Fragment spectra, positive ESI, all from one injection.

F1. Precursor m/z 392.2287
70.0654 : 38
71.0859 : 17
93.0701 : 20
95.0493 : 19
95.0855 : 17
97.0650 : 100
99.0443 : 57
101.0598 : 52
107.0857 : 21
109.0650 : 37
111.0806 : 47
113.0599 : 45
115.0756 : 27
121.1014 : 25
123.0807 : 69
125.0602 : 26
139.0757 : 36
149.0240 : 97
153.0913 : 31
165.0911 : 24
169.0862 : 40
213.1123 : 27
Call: Ion formula C18H34NO8+; adduct and structure open. Confidence 0.99. Retention time: 3.0 min.
Assigned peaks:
- 71.0859: C5H11+
- 93.0701: C7H9+
- 95.0493: C6H7O+
- 95.0855: C7H11+
- 97.0650: C6H9O+
- 99.0443: C5H7O2+
- 101.0598: C5H9O2+
- 107.0857: C8H11+
- 109.0650: C7H9O+
- 111.0806: C7H11O+
- 113.0599: C6H9O2+
- 115.0756: C6H11O2+
- 121.1014: C9H13+
- 125.0602: C7H9O2+
- 139.0757: C8H11O2+
- 149.0240: C8H5O3+
- 153.0913: C9H13O2+
- 165.0911: C10H13O2+
- 169.0862: C9H13O3+
- 213.1123: C11H17O4+ loss of C7H17NO4

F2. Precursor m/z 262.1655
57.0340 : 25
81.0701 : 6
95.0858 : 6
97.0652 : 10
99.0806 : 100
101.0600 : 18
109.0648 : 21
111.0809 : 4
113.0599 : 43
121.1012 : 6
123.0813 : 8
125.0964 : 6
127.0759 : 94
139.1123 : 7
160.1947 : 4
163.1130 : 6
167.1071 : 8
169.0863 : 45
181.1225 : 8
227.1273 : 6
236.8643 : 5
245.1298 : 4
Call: C12H24NO5+; most likely C12H20O5 as [M+NH4]+. No structure assigned. Confidence 0.97. Retention time: 3.0 min.
Assigned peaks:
- 57.0340: C3H5O+
- 81.0701: C6H9+ loss of C6H15NO5
- 95.0858: C7H11+ loss of C5H13NO5
- 97.0652: C6H9O+ loss of C6H15NO4
- 99.0806: C6H11O+ loss of C6H13NO4
- 101.0600: C5H9O2+ loss of C7H15NO3
- 109.0648: C7H9O+ loss of C5H15NO4
- 111.0809: C7H11O+ loss of C5H13NO4
- 113.0599: C6H9O2+ loss of C6H15NO3
- 121.1012: C9H13+ loss of C3H11NO5
- 125.0964: C8H13O+ loss of C4H11NO4
- 127.0759: C7H11O2+ loss of C5H13NO3
- 139.1123: C9H15O+ loss of C3H9NO4
- 163.1130: C11H15O+ loss of CH9NO4
- 167.1071: C10H15O2+ loss of C2H9NO3
- 169.0863: C9H13O3+ loss of C3H11NO2
- 181.1225: C11H17O2+ loss of CH7NO3

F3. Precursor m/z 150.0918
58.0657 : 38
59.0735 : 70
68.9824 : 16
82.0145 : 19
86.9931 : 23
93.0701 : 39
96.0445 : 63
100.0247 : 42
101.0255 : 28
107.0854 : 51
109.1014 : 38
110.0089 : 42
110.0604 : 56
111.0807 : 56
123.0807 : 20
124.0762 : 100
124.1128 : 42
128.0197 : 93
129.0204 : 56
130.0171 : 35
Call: Ion formula C9H12NO+; adduct and structure open. Confidence 0.93. Retention time: 3.0 min.
Assigned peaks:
- 58.0657: C3H8N+ loss of C6H4O
- 93.0701: C7H9+ loss of C2H3NO
- 96.0445: C5H6NO+ loss of C4H6
- 107.0854: C8H11+ loss of HNCO
- 110.0604: C6H8NO+ loss of C3H4
- 111.0807: C7H11O+ loss of C2HN
- 124.0762: C7H10NO+ loss of C2H2

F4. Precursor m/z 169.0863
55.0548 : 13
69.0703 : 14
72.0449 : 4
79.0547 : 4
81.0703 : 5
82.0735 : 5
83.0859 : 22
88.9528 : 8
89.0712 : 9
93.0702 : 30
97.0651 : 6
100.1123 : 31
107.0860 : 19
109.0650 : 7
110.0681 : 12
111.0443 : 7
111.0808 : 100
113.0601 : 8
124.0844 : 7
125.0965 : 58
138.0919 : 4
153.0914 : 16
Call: Ion formula C9H13O3+; adduct and structure open. Confidence 1.00. Retention time: 3.0 min.
Assigned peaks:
- 55.0548: C4H7+ loss of C5H6O3
- 69.0703: C5H9+ loss of C4H4O3
- 79.0547: C6H7+ loss of C3H6O3
- 81.0703: C6H9+ loss of C3H4O3
- 83.0859: C6H11+ loss of C3H2O3
- 93.0702: C7H9+ loss of C2H4O3
- 97.0651: C6H9O+ loss of C3H4O2
- 107.0860: C8H11+ loss of CH2O3
- 109.0650: C7H9O+ loss of C2H4O2
- 111.0443: C6H7O2+ loss of C3H6O
- 111.0808: C7H11O+ loss of C2H2O2
- 113.0601: C6H9O2+ loss of C3H4O
- 125.0965: C8H13O+ loss of CO2

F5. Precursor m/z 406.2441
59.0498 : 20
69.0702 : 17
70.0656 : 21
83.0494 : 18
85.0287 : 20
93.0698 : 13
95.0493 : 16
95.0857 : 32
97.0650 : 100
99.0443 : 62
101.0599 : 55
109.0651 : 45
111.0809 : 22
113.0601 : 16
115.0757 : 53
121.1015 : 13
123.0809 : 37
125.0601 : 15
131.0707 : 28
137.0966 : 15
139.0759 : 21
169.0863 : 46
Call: Ion formula C19H36NO8+; adduct and structure open. Confidence 0.91. Retention time: 3.0 min.
Assigned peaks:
- 59.0498: C3H7O+
- 69.0702: C5H9+
- 83.0494: C5H7O+
- 85.0287: C4H5O2+
- 93.0698: C7H9+
- 95.0493: C6H7O+
- 95.0857: C7H11+
- 97.0650: C6H9O+
- 99.0443: C5H7O2+
- 101.0599: C5H9O2+
- 109.0651: C7H9O+
- 111.0809: C7H11O+
- 113.0601: C6H9O2+
- 115.0757: C6H11O2+
- 121.1015: C9H13+
- 125.0601: C7H9O2+
- 131.0707: C6H11O3+
- 137.0966: C9H13O+
- 139.0759: C8H11O2+
- 169.0863: C9H13O3+

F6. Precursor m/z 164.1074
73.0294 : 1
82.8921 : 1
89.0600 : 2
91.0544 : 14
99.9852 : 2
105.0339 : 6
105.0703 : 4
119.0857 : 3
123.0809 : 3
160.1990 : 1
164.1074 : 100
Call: Ion formula C10H14NO+; adduct and structure open. Confidence 0.99. Retention time: 3.0 min.
Assigned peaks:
- 91.0544: C7H7+ loss of C3H7NO
- 105.0339: C7H5O+ loss of C3H9N
- 105.0703: C8H9+ loss of C2H5NO
- 119.0857: C9H11+ loss of CH3NO
- 164.1074: C10H14NO+ precursor

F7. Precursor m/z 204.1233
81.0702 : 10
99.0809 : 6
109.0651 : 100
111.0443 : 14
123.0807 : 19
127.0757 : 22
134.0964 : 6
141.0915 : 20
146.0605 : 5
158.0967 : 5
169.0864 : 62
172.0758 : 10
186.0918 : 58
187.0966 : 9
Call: C9H18NO4+; most likely C9H14O4 as [M+NH4]+. No structure assigned. Confidence 0.98. Retention time: 3.0 min.
Ranked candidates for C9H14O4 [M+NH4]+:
- 1,1-Cyclopentanediacetic acid, O=C(O)CC1(CC(=O)O)CCCC1 18%
- something else 82%
Assigned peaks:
- 81.0702: C6H9+ loss of C3H9NO4
- 99.0809: C6H11O+ loss of C3H7NO3
- 109.0651: C7H9O+ loss of C2H9NO3
- 111.0443: C6H7O2+ loss of C3H11NO2
- 127.0757: C7H11O2+ loss of C2H7NO2
- 141.0915: C8H13O2+ loss of CH5NO2
- 169.0864: C9H13O3+ loss of H2O + NH3

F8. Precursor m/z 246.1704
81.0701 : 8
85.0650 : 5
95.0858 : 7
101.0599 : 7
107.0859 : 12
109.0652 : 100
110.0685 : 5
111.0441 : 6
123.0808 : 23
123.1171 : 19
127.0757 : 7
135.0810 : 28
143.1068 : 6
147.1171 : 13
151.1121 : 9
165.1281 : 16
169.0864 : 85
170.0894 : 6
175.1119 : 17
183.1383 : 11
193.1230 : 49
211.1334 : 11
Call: Ion formula C12H24NO4+; adduct and structure open. Confidence 1.00. Retention time: 3.0 min.
Assigned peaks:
- 81.0701: C6H9+ loss of C6H15NO4
- 85.0650: C5H9O+ loss of C7H15NO3
- 95.0858: C7H11+ loss of C5H13NO4
- 101.0599: C5H9O2+ loss of C7H15NO2
- 107.0859: C8H11+ loss of C4H13NO4
- 109.0652: C7H9O+ loss of C5H15NO3
- 111.0441: C6H7O2+ loss of C6H17NO2
- 123.1171: C9H15+ loss of C3H9NO4
- 127.0757: C7H11O2+ loss of C5H13NO2
- 135.0810: C9H11O+ loss of C3H13NO3
- 143.1068: C8H15O2+ loss of C4H9NO2
- 147.1171: C11H15+ loss of CH9NO4
- 151.1121: C10H15O+ loss of C2H9NO3
- 165.1281: C11H17O+ loss of CH7NO3
- 169.0864: C9H13O3+ loss of C3H11NO
- 175.1119: C12H15O+ loss of H9NO3
- 183.1383: C11H19O2+ loss of CH5NO2
- 193.1230: C12H17O2+ loss of 2 H2O + NH3
- 211.1334: C12H19O3+ loss of H2O + NH3

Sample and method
Source: Homo sapiens
Mass spectrometer: Q Exactive
This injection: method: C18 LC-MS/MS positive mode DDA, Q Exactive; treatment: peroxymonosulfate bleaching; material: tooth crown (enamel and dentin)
Dataset: phase 3 300 human teeth samples
Keywords: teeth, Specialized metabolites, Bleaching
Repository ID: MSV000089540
